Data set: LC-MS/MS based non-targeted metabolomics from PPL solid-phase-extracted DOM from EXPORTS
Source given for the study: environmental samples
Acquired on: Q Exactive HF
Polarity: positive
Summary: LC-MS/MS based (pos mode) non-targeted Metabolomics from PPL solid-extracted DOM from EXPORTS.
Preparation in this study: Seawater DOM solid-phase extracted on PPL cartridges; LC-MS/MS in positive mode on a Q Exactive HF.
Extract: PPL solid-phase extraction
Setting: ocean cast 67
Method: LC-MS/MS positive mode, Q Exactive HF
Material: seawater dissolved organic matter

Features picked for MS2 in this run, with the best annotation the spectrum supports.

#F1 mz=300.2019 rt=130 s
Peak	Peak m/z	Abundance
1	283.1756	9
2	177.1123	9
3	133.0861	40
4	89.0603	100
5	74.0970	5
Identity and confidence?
Hexaethylene glycol, OCCOCCOCCOCCOCCOCCO; C12H26O7, [M+NH4]+. No standard was run. Likely class: Organooxygen compounds. (p = 0.92).
Peak assignments: 283.1756 C12H27O7+ | 133.0861 C6H13O3+ (*CCOCCOCCO) | 89.0603 C4H9O2+ (*CCOCCO)
Candidates for C12H26O7 [M+NH4]+, with the chance of each: Hexaethylene glycol, OCCOCCOCCOCCOCCOCCO: 92% | something else: 8%

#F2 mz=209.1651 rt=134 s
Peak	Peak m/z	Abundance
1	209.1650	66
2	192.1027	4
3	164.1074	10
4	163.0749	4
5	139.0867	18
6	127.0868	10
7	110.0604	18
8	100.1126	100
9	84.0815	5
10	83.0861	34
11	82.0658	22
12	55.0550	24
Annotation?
Composition C12H21N2O+; not identified further. (p = 1.00).
Peak assignments: 209.1650 C12H21N2O+ precursor | 164.1074 C10H14NO+ | 139.0867 C7H11N2O+ | 127.0868 C6H11N2O+ | 110.0604 C6H8NO+ | 100.1126 C6H14N+ | 84.0815 C5H10N+ | 83.0861 C6H11+ | 82.0658 C5H8N+ | 55.0550 C4H7+

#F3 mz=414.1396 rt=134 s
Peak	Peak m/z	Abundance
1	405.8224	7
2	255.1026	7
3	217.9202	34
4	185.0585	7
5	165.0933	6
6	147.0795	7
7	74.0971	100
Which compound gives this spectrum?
Not annotated.

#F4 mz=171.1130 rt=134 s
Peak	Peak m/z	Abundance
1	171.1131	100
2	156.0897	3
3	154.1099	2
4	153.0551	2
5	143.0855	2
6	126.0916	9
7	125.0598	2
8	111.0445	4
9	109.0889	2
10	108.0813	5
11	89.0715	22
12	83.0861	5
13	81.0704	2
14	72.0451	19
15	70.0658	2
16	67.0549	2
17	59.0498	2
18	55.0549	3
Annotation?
Composition C8H15N2O2+; not identified further. (p = 0.94).
Peak assignments: 171.1131 C8H15N2O2+ precursor | 126.0916 C7H12NO+ | 125.0598 C7H9O2+ | 111.0445 C6H7O2+ | 108.0813 C7H10N+ | 89.0715 C3H9N2O+ | 83.0861 C6H11+ | 81.0704 C6H9+ | 72.0451 C3H6NO+ | 70.0658 C4H8N+ | 67.0549 C5H7+ | 59.0498 C3H7O+ | 55.0549 C4H7+

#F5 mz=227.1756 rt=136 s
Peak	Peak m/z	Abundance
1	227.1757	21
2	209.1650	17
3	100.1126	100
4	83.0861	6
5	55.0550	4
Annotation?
Composition C12H23N2O2+; not identified further. (p = 1.00).
Peak assignments: 227.1757 C12H23N2O2+ precursor | 209.1650 C12H21N2O+ | 100.1126 C6H14N+ | 83.0861 C6H11+ | 55.0550 C4H7+

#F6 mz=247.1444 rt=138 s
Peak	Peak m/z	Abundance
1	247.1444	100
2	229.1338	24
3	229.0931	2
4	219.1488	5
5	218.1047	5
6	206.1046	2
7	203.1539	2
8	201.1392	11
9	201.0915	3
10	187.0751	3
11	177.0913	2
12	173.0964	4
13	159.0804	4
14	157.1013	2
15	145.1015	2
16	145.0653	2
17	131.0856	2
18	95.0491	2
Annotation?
Composition C14H19N2O2+; not identified further. (p = 0.98).
Peak assignments: 247.1444 C14H19N2O2+ precursor | 229.1338 C14H17N2O+ | 201.1392 C13H17N2+ | 201.0915 C13H13O2+ | 187.0751 C12H11O2+ | 177.0913 C11H13O2+ | 173.0964 C12H13O+ | 159.0804 C11H11O+ | 157.1013 C12H13+ | 145.1015 C11H13+ | 145.0653 C10H9O+ | 131.0856 C10H11+ | 95.0491 C6H7O+

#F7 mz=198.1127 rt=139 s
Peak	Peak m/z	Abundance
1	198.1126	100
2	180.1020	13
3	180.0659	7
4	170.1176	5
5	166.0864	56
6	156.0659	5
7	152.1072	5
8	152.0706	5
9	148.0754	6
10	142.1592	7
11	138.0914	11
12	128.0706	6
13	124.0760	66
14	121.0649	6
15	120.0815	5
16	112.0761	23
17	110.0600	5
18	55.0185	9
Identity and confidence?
Composition C10H16NO3+; not identified further. (p = 1.00).
Peak assignments: 198.1126 C10H16NO3+ precursor | 180.1020 C10H14NO2+ | 170.1176 C9H16NO2+ | 166.0864 C9H12NO2+ | 156.0659 C7H10NO3+ | 152.1072 C9H14NO+ | 152.0706 C8H10NO2+ | 148.0754 C9H10NO+ | 138.0914 C8H12NO+ | 128.0706 C6H10NO2+ | 124.0760 C7H10NO+ | 121.0649 C8H9O+ | 120.0815 C8H10N+ | 112.0761 C6H10NO+ | 110.0600 C6H8NO+ | 55.0185 C3H3O+

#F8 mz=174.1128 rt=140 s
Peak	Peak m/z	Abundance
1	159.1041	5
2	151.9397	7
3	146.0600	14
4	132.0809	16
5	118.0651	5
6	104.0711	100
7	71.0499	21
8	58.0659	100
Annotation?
Likely formula C8H15NO3 ([M+H]+, ion C8H16NO3+). Likely class: Carboxylic acids and derivatives. (p = 0.99).
Peak assignments: 104.0711 C4H10NO2+ | 71.0499 C4H7O+ | 58.0659 C3H8N+

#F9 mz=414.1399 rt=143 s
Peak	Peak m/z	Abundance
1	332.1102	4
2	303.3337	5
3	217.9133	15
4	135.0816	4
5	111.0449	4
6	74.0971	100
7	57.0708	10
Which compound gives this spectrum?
No confident match or formula.

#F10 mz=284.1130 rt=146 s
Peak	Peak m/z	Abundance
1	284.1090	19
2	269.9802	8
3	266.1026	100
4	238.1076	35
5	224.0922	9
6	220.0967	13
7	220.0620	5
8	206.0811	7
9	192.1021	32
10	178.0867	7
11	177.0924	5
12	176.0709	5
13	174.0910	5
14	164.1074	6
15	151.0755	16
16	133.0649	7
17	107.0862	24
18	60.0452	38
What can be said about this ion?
Likely formula C13H17NO6 ([M+H]+, ion C13H18NO6+). (p = 0.96).
Peak assignments: 266.1026 C13H16NO5+ | 238.1076 C12H16NO4+ | 224.0922 C11H14NO4+ | 220.0967 C12H14NO3+ | 220.0620 C11H10NO4+ | 206.0811 C11H12NO3+ | 192.1021 C11H14NO2+ | 178.0867 C10H12NO2+ | 177.0924 C11H13O2+ | 176.0709 C10H10NO2+ | 174.0910 C11H12NO+ | 164.1074 C10H14NO+ | 151.0755 C9H11O2+ | 133.0649 C9H9O+ | 107.0862 C8H11+ | 60.0452 C2H6NO+

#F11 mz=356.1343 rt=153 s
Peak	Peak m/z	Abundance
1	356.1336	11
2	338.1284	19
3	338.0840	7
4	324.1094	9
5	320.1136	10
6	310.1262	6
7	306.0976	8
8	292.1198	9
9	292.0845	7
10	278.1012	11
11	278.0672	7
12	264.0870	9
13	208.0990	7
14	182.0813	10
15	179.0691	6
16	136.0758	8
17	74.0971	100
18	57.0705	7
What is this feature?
Composition C16H22NO8+; not identified further. (p = 0.94).
Peak assignments: 356.1336 C16H22NO8+ precursor | 324.1094 C15H18NO7+ | 320.1136 C16H18NO6+ | 306.0976 C15H16NO6+ | 292.1198 C15H18NO5+ | 278.0672 C13H12NO6+ | 264.0870 C13H14NO5+ | 182.0813 C9H12NO3+ | 136.0758 C8H10NO+ | 74.0971 C4H12N+ | 57.0705 C4H9+

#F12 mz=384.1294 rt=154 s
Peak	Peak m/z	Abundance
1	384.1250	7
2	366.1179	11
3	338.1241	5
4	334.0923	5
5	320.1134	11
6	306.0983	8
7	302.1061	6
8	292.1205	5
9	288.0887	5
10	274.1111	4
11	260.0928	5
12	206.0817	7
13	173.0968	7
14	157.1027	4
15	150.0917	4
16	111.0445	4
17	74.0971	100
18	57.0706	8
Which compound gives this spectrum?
Best ion formula, uncertain: C17H22NO9+. (p = 0.70).
Peak assignments: 338.1241 C16H20NO7+ | 334.0923 C16H16NO7+ | 320.1134 C16H18NO6+ | 306.0983 C15H16NO6+ | 288.0887 C15H14NO5+ | 260.0928 C14H14NO4+ | 206.0817 C11H12NO3+ | 173.0968 C12H13O+ | 157.1027 C12H13+ | 150.0917 C9H12NO+ | 111.0445 C6H7O2+ | 74.0971 C4H12N+ | 57.0706 C4H9+

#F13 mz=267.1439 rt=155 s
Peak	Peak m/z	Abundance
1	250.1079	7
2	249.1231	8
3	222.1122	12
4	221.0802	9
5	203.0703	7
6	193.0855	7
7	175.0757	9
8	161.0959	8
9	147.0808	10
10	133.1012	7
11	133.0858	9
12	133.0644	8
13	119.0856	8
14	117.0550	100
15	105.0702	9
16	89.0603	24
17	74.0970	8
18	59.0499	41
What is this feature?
Likely formula C11H22O7 ([M+H]+, ion C11H23O7+). Likely class: Carboxylic acids and derivatives. (p = 0.97).
Peak assignments: 147.0808 C10H11O+ | 133.1012 C10H13+ | 133.0858 C6H13O3+ | 133.0644 C9H9O+ | 119.0856 C9H11+ | 117.0550 C5H9O3+ | 105.0702 C8H9+ | 89.0603 C4H9O2+ | 59.0499 C3H7O+

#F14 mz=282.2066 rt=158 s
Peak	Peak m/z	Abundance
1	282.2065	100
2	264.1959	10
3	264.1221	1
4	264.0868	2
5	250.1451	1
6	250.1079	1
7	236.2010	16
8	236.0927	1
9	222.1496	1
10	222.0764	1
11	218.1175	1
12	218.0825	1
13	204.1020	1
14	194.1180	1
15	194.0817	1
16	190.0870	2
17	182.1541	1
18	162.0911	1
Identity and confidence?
Composition C16H28NO3+; not identified further. (p = 0.99).
Peak assignments: 282.2065 C16H28NO3+ precursor | 264.1959 C16H26NO2+ | 236.2010 C15H26NO+ | 222.1496 C13H20NO2+ | 194.1180 C11H16NO2+ | 182.1541 C11H20NO+

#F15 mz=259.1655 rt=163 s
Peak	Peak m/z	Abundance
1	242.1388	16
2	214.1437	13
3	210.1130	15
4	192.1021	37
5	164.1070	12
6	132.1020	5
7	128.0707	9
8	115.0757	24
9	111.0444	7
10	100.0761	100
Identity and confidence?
Likely formula C12H22N2O4 ([M+H]+, ion C12H23N2O4+). (p = 0.79).
Peak assignments: 242.1388 C12H20NO4+ | 214.1437 C11H20NO3+ | 210.1130 C11H16NO3+ | 192.1021 C11H14NO2+ | 164.1070 C10H14NO+ | 132.1020 C6H14NO2+ | 128.0707 C6H10NO2+ | 115.0757 C6H11O2+ | 111.0444 C6H7O2+ | 100.0761 C5H10NO+

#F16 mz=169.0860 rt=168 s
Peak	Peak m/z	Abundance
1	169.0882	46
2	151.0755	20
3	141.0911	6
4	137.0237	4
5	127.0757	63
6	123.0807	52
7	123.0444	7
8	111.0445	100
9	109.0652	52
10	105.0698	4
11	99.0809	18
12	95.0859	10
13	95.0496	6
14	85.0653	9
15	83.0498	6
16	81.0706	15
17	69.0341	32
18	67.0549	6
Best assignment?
Composition C9H13O3+; not identified further. (p = 1.00).
Peak assignments: 169.0882 C9H13O3+ precursor | 151.0755 C9H11O2+ | 141.0911 C8H13O2+ | 127.0757 C7H11O2+ | 123.0807 C8H11O+ | 123.0444 C7H7O2+ | 111.0445 C6H7O2+ | 109.0652 C7H9O+ | 105.0698 C8H9+ | 99.0809 C6H11O+ | 95.0859 C7H11+ | 95.0496 C6H7O+ | 85.0653 C5H9O+ | 83.0498 C5H7O+ | 81.0706 C6H9+ | 69.0341 C4H5O+ | 67.0549 C5H7+
Candidates for C9H12O3 [M+H]+, with the chance of each: 3-methyl-2-(3-oxobutyl)-2H-furan-5-one, CC(=O)CCC1OC(=O)C=C1C: 18% | Epoxyoxophorone, CC1(C)CC(=O)C2OC2(C)C1=O: 4% | 2-(3-oxobutyl)cyclopentane-1,3-dione, CC(=O)CCC1C(=O)CCC1=O: 3% | CC(=O)CCC1=C(C)COC1=O (in silico): 3% | something else: 72%

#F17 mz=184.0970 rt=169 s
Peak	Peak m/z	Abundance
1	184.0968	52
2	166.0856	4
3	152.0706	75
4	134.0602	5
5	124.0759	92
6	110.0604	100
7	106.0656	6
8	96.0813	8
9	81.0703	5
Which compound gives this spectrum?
Likely formula C9H13NO3 ([M+H]+, ion C9H14NO3+). (p = 0.82).
Peak assignments: 184.0968 C9H14NO3+ precursor | 152.0706 C8H10NO2+ | 134.0602 C8H8NO+ | 124.0759 C7H10NO+ | 110.0604 C6H8NO+ | 106.0656 C7H8N+ | 96.0813 C6H10N+ | 81.0703 C6H9+

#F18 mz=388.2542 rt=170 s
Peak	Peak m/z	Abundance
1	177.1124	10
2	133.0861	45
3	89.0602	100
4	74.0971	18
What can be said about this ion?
Octaethylene glycol, OCCOCCOCCOCCOCCOCCOCCOCCO; C16H34O9, [M+NH4]+. No standard was run. (p = 0.90).
Peak assignments: 177.1124 C8H17O4+ (*CCOCCOCCOCCO) | 133.0861 C6H13O3+ (*CCOCCOCCO) | 89.0602 C4H9O2+ (*CCOCCO)
Candidates for C16H34O9 [M+NH4]+, with the chance of each: Octaethylene glycol, OCCOCCOCCOCCOCCOCCOCCOCCO: 90% | something else: 10%

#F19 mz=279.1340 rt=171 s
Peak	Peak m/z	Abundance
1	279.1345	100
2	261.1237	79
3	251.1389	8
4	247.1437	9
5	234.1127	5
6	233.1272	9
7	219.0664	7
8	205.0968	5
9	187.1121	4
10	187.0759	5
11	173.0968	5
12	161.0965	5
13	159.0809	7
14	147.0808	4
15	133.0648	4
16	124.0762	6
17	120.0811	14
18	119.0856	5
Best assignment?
Composition C14H19N2O4+; not identified further. (p = 0.91).
Peak assignments: 279.1345 C14H19N2O4+ precursor | 261.1237 C14H17N2O3+ | 234.1127 C13H16NO3+ | 219.0664 C12H11O4+ | 187.1121 C13H15O+ | 187.0759 C12H11O2+ | 173.0968 C12H13O+ | 161.0965 C11H13O+ | 159.0809 C11H11O+ | 147.0808 C10H11O+ | 133.0648 C9H9O+ | 124.0762 C7H10NO+ | 120.0811 C8H10N+ | 119.0856 C9H11+

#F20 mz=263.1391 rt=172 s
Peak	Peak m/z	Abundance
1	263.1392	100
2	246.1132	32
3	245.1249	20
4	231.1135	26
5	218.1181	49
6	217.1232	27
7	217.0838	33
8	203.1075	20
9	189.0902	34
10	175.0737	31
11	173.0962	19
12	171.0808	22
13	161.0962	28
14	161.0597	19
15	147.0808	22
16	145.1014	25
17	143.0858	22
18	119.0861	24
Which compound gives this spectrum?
Composition C14H19N2O3+; not identified further. (p = 1.00).
Peak assignments: 263.1392 C14H19N2O3+ precursor | 246.1132 C14H16NO3+ | 231.1135 C13H15N2O2+ | 218.1181 C13H16NO2+ | 203.1075 C13H15O2+ | 173.0962 C12H13O+ | 171.0808 C12H11O+ | 161.0962 C11H13O+ | 161.0597 C10H9O2+ | 147.0808 C10H11O+ | 145.1014 C11H13+ | 143.0858 C11H11+ | 119.0861 C9H11+

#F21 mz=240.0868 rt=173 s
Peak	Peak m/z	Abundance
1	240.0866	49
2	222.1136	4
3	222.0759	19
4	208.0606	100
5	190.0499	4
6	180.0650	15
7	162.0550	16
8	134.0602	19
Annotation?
Likely formula C11H13NO5 ([M+H]+, ion C11H14NO5+). (p = 0.97).
Peak assignments: 240.0866 C11H14NO5+ precursor | 222.0759 C11H12NO4+ | 208.0606 C10H10NO4+ | 190.0499 C10H8NO3+ | 162.0550 C9H8NO2+ | 134.0602 C8H8NO+

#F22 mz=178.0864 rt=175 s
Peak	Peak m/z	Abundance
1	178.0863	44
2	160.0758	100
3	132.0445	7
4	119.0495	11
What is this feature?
Composition C10H12NO2+; not identified further. (p = 1.00).
Peak assignments: 178.0863 C10H12NO2+ precursor | 160.0758 C10H10NO+ | 132.0445 C8H6NO+ | 119.0495 C8H7O+
Candidates for C10H11NO2 [M+H]+, with the chance of each: 2-oxo-N-(p-tolyl)propanamide, CC(=O)C(=O)Nc1ccc(C)cc1: 6% | 5-Hydroxytryptophol, OCCc1c[nH]c2ccc(O)cc12: 5% | something else: 89%

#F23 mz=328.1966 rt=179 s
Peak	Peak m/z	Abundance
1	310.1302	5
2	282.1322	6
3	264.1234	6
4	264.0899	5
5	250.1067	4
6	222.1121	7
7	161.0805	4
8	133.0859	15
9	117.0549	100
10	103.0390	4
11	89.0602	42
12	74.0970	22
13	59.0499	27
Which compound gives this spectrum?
Composition C13H30NO8+; not identified further. Likely class: Carboxylic acids and derivatives. (p = 1.00).
Peak assignments: 161.0805 C7H13O4+ | 133.0859 C6H13O3+ | 117.0549 C5H9O3+ | 103.0390 C4H7O3+ | 89.0602 C4H9O2+ | 59.0499 C3H7O+

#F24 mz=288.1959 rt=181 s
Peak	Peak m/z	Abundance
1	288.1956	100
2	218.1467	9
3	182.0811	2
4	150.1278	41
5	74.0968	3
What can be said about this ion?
Composition C18H26NO2+; not identified further. (p = 0.97).
Peak assignments: 288.1956 C18H26NO2+ precursor | 150.1278 C10H16N+ | 74.0968 C4H12N+

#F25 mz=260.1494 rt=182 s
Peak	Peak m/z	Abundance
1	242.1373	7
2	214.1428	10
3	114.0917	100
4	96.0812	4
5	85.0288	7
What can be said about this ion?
Likely formula C12H21NO5 ([M+H]+, ion C12H22NO5+). (p = 0.96).
Peak assignments: 114.0917 C6H12NO+ | 96.0812 C6H10N+ | 85.0288 C4H5O2+
Candidates for C12H21NO5 [M+H]+, with the chance of each: 6-(5-carboxypentylamino)-6-oxohexanoic acid, O=C(O)CCCCCNC(=O)CCCCC(=O)O: 46% | 6-(6-aminohexanoyloxy)-6-oxohexanoic acid, NCCCCCC(=O)OC(=O)CCCCC(=O)O: 7% | something else: 47%

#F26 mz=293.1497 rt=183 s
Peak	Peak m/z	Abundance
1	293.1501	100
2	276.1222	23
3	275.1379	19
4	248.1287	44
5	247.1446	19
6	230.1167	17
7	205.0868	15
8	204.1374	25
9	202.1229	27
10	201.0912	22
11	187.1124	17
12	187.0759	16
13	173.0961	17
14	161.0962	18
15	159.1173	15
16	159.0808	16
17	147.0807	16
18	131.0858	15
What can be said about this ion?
Composition C15H21N2O4+; not identified further. (p = 0.98).
Peak assignments: 293.1501 C15H21N2O4+ precursor | 248.1287 C14H18NO3+ | 247.1446 C14H19N2O2+ | 205.0868 C12H13O3+ | 202.1229 C13H16NO+ | 201.0912 C13H13O2+ | 187.1124 C13H15O+ | 187.0759 C12H11O2+ | 173.0961 C12H13O+ | 161.0962 C11H13O+ | 159.1173 C12H15+ | 159.0808 C11H11O+ | 147.0807 C10H11O+ | 131.0858 C10H11+
Candidates for C15H20N2O4 [M+H]+, with the chance of each: Bripiodionen, CC(C)C1OC(=C2C(=O)C(CC(N)=O)N=C2O)C=CC1C: 16% | Epiderstatin, CC1CC(C)C(O)=NC1=CC(=O)CC1CC(=O)N=C(O)C1: 13% | CC1CC(C)C(O)=C(C(=N)CC2CC(=O)NC(=O)C2)C1=O: 4% | something else: 67%

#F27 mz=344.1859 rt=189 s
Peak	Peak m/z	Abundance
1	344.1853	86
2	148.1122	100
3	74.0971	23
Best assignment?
Composition C20H26NO4+; not identified further. (p = 1.00).
Peak assignments: 344.1853 C20H26NO4+ precursor | 148.1122 C10H14N+ | 74.0971 C4H12N+

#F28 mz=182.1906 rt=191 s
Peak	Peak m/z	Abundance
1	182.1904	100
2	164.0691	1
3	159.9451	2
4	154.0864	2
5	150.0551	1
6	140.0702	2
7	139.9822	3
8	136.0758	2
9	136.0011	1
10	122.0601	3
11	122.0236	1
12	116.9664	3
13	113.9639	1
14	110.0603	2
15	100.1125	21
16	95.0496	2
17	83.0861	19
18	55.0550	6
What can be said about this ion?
Composition C12H24N+; not identified further. (p = 1.00).
Peak assignments: 182.1904 C12H24N+ precursor | 100.1125 C6H14N+ | 83.0861 C6H11+ | 55.0550 C4H7+

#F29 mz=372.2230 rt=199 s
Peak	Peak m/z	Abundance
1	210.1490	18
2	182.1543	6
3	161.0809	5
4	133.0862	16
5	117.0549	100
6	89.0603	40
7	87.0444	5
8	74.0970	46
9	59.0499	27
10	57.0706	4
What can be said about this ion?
Composition C15H34NO9+; not identified further. Likely class: Carboxylic acids and derivatives. (p = 0.99).
Peak assignments: 210.1490 C12H20NO2+ | 182.1543 C11H20NO+ | 161.0809 C7H13O4+ | 133.0862 C6H13O3+ | 117.0549 C5H9O3+ | 89.0603 C4H9O2+ | 87.0444 C4H7O2+ | 59.0499 C3H7O+ | 57.0706 C4H9+
